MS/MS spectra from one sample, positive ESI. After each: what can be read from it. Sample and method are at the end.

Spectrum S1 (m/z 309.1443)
147.117 19 C11H15+
173.096 11 C12H13O+
175.112 12 C12H15O+
201.091 12 C13H13O2+
203.105 12
218.118 48 C13H16NO2+ (loss of C2H5NO3)
245.131 41
246.113 73 C14H16NO3+ (loss of CH5NO2)
263.137 12
274.108 15 C15H16NO4+ (loss of H2O + NH3)
277.119 22 C14H17N2O4+ (loss of CH4O)
291.133 39
292.118 73 C15H18NO5+ (loss of NH3)
309.144 100 precursor
-> Ion formula C15H21N2O5+; adduct and structure open. Eluted at 3.9 min.

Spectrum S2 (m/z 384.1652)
257.117 31 C16H17O3+
275.128 32 C16H19O4+
285.112 29 C17H17O4+ (loss of CH9NO4)
303.123 54 C17H19O5+ (loss of CH7NO3)
303.159 23
321.134 51 C17H21O6+ (loss of CH5NO2)
331.118 60 C18H19O6+ (loss of 2 H2O + NH3)
331.155 30
349.129 100 C18H21O7+ (loss of H2O + NH3)
349.166 33
366.120 26
366.158 40
367.138 81 C18H23O8+ (loss of NH3)
384.169 51 precursor
-> Ion C18H26NO8+, likely [M+NH4]+ of C18H22O8; structure open. Eluted at 4.2 min.

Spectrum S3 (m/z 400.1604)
148.112 100
259.097 9 C15H15O4+
273.113 14 C16H17O4+
291.124 10
301.108 16 C17H17O5+ (loss of CH9NO4)
301.144 9
319.119 24 C17H19O6+ (loss of CH7NO3)
319.155 10
337.130 14
347.113 21 C18H19O7+ (loss of 2 H2O + NH3)
347.151 18
365.125 32
365.162 12
383.132 19
-> Ion formula C18H26NO9+; adduct and structure open. Eluted at 3.9 min.

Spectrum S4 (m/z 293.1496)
124.076 13 C7H10NO+
138.092 13 C8H12NO+
152.070 15 C8H10NO2+
159.117 12 C12H15+
202.123 59 C13H16NO+ (loss of C2H5NO3)
218.118 16 C13H16NO2+ (loss of C2H5NO2)
220.133 80 C13H18NO2+ (loss of C2H3NO2)
248.128 12 C14H18NO3+ (loss of CH3NO)
258.112 14 C15H16NO3+ (loss of H2O + NH3)
261.124 18 C14H17N2O3+ (loss of CH4O)
264.123 83 C14H18NO4+ (loss of CH3N)
275.138 44
276.122 12 C15H18NO4+ (loss of NH3)
293.149 100 precursor
-> Ion C15H21N2O4+, likely [M+H]+ of C15H20N2O4; structure open. Eluted at 4.3 min.

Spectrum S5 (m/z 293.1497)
124.076 7 C7H10NO+
176.107 12 C11H14NO+
187.088 13 C11H11N2O+
202.123 11 C13H16NO+ (loss of C2H5NO3)
204.138 20 C13H18NO+ (loss of C2H3NO3)
206.104 16
247.143 13 C14H19N2O2+ (loss of CH2O2)
248.128 16 C14H18NO3+ (loss of CH3NO)
249.160 8 C14H21N2O2+ (loss of CO2)
261.124 67 C14H17N2O3+ (loss of CH4O)
275.101 9
275.138 22
276.123 11 C15H18NO4+ (loss of NH3)
293.150 100 precursor
-> Ion formula C15H21N2O4+; adduct and structure open. Eluted at 3.8 min.

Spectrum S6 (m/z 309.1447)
124.076 18 C7H10NO+
203.105 11
245.120 12
246.113 11 C14H16NO3+ (loss of CH5NO2)
247.107 11 C13H15N2O3+ (loss of C2H6O2)
263.140 43 C14H19N2O3+ (loss of CH2O2)
264.123 11 C14H18NO4+ (loss of CH3NO)
267.134 21 C13H19N2O4+ (loss of C2H2O)
273.120 9
277.119 17 C14H17N2O4+ (loss of CH4O)
291.094 10
291.132 41
292.117 16
309.144 100 precursor
-> Ion formula C15H21N2O5+; adduct and structure open. Eluted at 3.7 min.

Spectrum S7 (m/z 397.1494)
159.092 47
213.091 36 C14H13O2+
215.107 36 C14H15O2+
269.117 35 C17H17O3+
271.133 36 C17H19O3+
273.112 50 C16H17O4+
287.128 54 C17H19O4+
291.131 38
315.124 65 C18H19O5+ (loss of CH6O4)
333.134 70 C18H21O6+ (loss of CH2O2 + H2O)
351.146 38
361.128 60 C19H21O7+ (loss of 2 H2O)
379.140 73 C19H23O8+ (loss of H2O)
397.149 100 precursor
-> Ion C19H25O9+, likely [M+H]+ of C19H24O9; structure open. Eluted at 4.2 min.

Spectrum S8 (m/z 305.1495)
122.060 2
157.102 2
199.111 2
217.097 3 C12H13N2O2+ (loss of C4H8O2)
232.133 3 C14H18NO2+ (loss of C2H3NO2)
241.119 2
245.127 3
259.142 5
260.128 5 C15H18NO3+ (loss of CH3NO)
261.160 5 C15H21N2O2+ (loss of CO2)
273.123 4 C15H17N2O3+ (loss of CH4O)
287.102 2
287.139 59 C16H19N2O3+ (loss of H2O)
305.150 100 precursor
-> Ion C16H21N2O4+, likely [M+H]+ of C16H20N2O4; structure open. Eluted at 4.1 min.

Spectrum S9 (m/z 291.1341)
124.076 23 C7H10NO+
157.101 5 C12H13+
185.096 4 C13H13O+
200.107 5 C13H14NO+ (loss of C2H5NO3)
202.123 4 C13H16NO+ (loss of C2H3NO3)
203.107 4 C13H15O2+ (loss of C2H4N2O2)
228.102 5 C14H14NO2+ (loss of CH5NO2)
245.130 43 C14H17N2O2+ (loss of CH2O2)
246.112 10 C14H16NO3+ (loss of CH3NO)
259.108 5 C14H15N2O3+ (loss of CH4O)
273.122 19
273.156 4
274.107 8 C15H16NO4+ (loss of NH3)
291.134 100 precursor
-> Ion formula C15H19N2O4+; adduct and structure open. Eluted at 4.0 min.

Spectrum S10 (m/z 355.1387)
187.112 48 C13H15O+
189.091 56 C12H13O2+
199.112 45 C14H15O+
203.107 70 C13H15O2+
227.107 54 C15H15O2+
231.102 60 C14H15O3+
245.118 69 C15H17O3+
273.113 87 C16H17O4+ (loss of CH6O4)
291.123 100 C16H19O5+ (loss of CH2O2 + H2O)
294.970 46
319.119 75 C17H19O6+ (loss of 2 H2O)
337.130 92
338.125 45
355.137 76 precursor
-> Ion C17H23O8+, likely [M+H]+ of C17H22O8; structure open. Eluted at 4.0 min.

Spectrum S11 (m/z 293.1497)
95.049 7 C6H7O+
123.080 4 C8H11O+
136.076 7 C8H10NO+
215.118 5 C13H15N2O+ (loss of C2H6O3)
216.102 7 C13H14NO2+ (loss of C2H7NO2)
234.113 5 C13H16NO3+ (loss of C2H5NO)
243.113 13 C14H15N2O2+ (loss of CH6O2)
247.144 4 C14H19N2O2+ (loss of CH2O2)
248.128 11 C14H18NO3+ (loss of CH3NO)
261.124 44 C14H17N2O3+ (loss of CH4O)
275.101 5
275.139 24 C15H19N2O3+ (loss of H2O)
276.123 8 C15H18NO4+ (loss of NH3)
293.151 100 precursor
-> Ion formula C15H21N2O4+; adduct and structure open. Eluted at 3.7 min.
Candidates for C15H20N2O4 [M+H]+, with the chance of each: Epiderstatin, CC1CC(C)C(O)=NC1=CC(=O)CC1CC(=O)N=C(O)C1 (0.05); Bripiodionen, CC(C)C1OC(=C2C(=O)C(CC(N)=O)N=C2O)C=CC1C (0.05); other (0.90)

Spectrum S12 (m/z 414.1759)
269.118 22 C17H17O3+
273.112 32 C16H17O4+
287.128 33 C17H19O4+
301.107 26 C17H17O5+
315.123 51 C18H19O5+ (loss of CH9NO4)
319.118 23 C17H19O6+ (loss of C2H9NO3)
333.134 67 C18H21O6+ (loss of CH7NO3)
343.118 26 C19H19O6+ (loss of H9NO3)
351.145 39 C18H23O7+ (loss of CH5NO2)
361.129 69 C19H21O7+ (loss of 2 H2O + NH3)
361.166 25
379.093 21
379.139 100 C19H23O8+ (loss of H2O + NH3)
397.151 46
-> Ion C19H28NO9+, likely [M+NH4]+ of C19H24O9; structure open. Eluted at 4.2 min.

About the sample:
Source given for the study: environmental samples
MS platform: Q Exactive
Preparation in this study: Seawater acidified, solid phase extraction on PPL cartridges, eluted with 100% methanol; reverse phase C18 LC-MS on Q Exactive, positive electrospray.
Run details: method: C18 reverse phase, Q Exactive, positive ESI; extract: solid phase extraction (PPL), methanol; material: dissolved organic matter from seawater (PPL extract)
Title: Lab ETNP 2017 and 2018
